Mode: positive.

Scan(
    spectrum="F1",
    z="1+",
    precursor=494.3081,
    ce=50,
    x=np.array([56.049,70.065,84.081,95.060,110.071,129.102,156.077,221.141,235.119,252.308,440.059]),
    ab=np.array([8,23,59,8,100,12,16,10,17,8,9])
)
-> Main product ions: 235.119 C11H15N4O2+, 156.077 C6H10N3O2+, 129.102 C6H13N2O+, 110.071 C5H8N3+, 84.081 C5H10N+, 70.065 C4H8N+. Likely formula C23H39N7O5 ([M+H]+, ion C23H40N7O5+). Class: Polypeptides. (p = 0.97). Observed at 795 s.

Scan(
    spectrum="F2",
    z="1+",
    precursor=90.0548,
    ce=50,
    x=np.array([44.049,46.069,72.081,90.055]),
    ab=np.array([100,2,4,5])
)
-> Ion formula C3H8NO2+; adduct and structure open. (p = 1.00). Observed at 796 s.
Structure candidates for C3H7NO2 [M+H]+, most likely first: Alanine, CC(N)C(=O)O, p=0.05; Sarcosine, CNCC(=O)O, p=0.05; beta-Alanine, NCCC(=O)O, p=0.05; none of these, p=0.85

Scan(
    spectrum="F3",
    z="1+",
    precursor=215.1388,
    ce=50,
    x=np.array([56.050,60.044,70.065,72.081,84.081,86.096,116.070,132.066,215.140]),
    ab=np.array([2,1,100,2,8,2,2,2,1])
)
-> Main product ions: 84.081 C5H10N+, 70.065 C4H8N+. C10H18N2O3, [M+H]+: H-Pro-Val-OH or an isomer (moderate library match). CC(C)C(NC(=O)C1CCCN1)C(=O)O. Belongs to Carboxylic acids and derivatives. Observed at 796 s.

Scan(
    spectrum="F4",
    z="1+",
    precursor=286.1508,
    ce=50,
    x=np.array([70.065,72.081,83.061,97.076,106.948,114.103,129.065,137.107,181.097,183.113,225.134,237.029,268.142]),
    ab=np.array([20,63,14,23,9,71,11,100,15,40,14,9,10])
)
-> Main product ions: 137.107 C8H13N2+, 114.103 C5H12N3+. Ion formula probably C11H20N5O4+. (p = 0.80). Observed at 796 s.

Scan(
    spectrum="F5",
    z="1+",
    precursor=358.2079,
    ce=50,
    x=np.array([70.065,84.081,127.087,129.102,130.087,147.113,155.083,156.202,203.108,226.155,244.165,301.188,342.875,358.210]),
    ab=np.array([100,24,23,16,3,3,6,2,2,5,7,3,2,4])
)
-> Fragments: 84.081 C5H10N+, 70.065 C4H8N+. Likely formula C15H27N5O5 ([M+H]+, ion C15H28N5O5+). Class: Polypeptides. (p = 1.00). Observed at 797 s.

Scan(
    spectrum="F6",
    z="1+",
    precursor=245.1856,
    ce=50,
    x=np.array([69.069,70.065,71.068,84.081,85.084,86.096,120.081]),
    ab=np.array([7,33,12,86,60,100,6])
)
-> Fragments: 86.096 C5H12N+, 84.081 C5H10N+, 70.065 C4H8N+. Likely formula C12H24N2O3 ([M+H]+, ion C12H25N2O3+). Class: Carboxylic acids and derivatives. (p = 0.96). Observed at 797 s.

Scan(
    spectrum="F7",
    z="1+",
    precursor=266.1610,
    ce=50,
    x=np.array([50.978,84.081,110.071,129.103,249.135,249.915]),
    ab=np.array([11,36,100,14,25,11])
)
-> Fragments: 110.071 C5H8N3+, 84.081 C5H10N+. Ion formula C12H20N5O2+; adduct and structure open. (p = 0.95). Observed at 797 s.

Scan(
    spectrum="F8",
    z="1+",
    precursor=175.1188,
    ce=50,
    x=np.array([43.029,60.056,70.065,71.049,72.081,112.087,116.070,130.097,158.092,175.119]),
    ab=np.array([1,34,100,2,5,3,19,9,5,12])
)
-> Peaks explained: 130.097 C5H12N3O+, 116.070 C5H10NO2+, 72.081 C4H10N+, 70.065 C4H8N+. C6H14N4O2, seen as [M+H]+. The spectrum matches Arginine, N=C(N)NCCCC(N)C(=O)O (MSI level 2). Observed at 798 s.

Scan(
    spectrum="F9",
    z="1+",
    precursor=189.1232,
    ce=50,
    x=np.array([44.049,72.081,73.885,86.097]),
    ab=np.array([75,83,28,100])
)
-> Fragment formulas: 86.097 C5H12N+, 72.081 C4H10N+, 44.049 C2H6N+. Likely formula C8H16N2O3 ([M+H]+, ion C8H17N2O3+). Class: Carboxylic acids and derivatives. (p = 0.92). Observed at 798 s.
Structure candidates for C8H16N2O3 [M+H]+, most likely first: Ala-Val, CC(N)C(=O)NC(C(=O)O)C(C)C, p=0.10; none of these, p=0.90

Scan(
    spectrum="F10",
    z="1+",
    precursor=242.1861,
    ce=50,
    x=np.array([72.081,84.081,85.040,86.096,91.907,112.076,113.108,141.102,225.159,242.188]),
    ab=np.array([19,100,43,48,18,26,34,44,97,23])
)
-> Fragment formulas: 225.159 C12H21N2O2+, 86.096 C5H12N+, 84.081 C5H10N+. Likely formula C12H23N3O2 ([M+H]+, ion C12H24N3O2+). (p = 0.73). Observed at 798 s.
Structure candidates for C12H23N3O2 [M+H]+, most likely first: 3-(4-aminobutyl)-6-(2-methylpropyl)piperazine-2,5-dione, CC(C)CC1NC(=O)C(CCCCN)NC1=O, p=0.34; 3-(4-aminobutyl)-6-[(2S)-butan-2-yl]piperazine-2,5-dione, CCC(C)C1NC(=O)C(CCCCN)NC1=O (in silico), p=0.12; none of these, p=0.54

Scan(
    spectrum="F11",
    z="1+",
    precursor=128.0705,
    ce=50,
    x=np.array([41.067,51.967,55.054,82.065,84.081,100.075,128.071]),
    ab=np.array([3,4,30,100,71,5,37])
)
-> Fragments: 100.075 C5H10NO+, 84.081 C5H10N+, 82.065 C5H8N+, 55.054 C4H7+. Ion formula C6H10NO2+; adduct and structure open. (p = 1.00). Observed at 798 s.

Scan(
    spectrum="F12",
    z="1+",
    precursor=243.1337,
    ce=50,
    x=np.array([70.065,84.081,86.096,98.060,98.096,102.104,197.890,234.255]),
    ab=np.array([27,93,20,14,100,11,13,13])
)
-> Peaks explained: 98.096 C6H12N+, 98.060 C5H8NO+, 86.096 C5H12N+, 84.081 C5H10N+, 70.065 C4H8N+. Ion formula C11H19N2O4+; adduct and structure open. (p = 0.99). Observed at 798 s.

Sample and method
Source: Escherichia coli
Mass spectrometer: Thermo Orbitrap Exploris 240
Strain: clinical isolate
Material: culture supernatant
Dose: 4x MIC
Time: 4 h
Dataset: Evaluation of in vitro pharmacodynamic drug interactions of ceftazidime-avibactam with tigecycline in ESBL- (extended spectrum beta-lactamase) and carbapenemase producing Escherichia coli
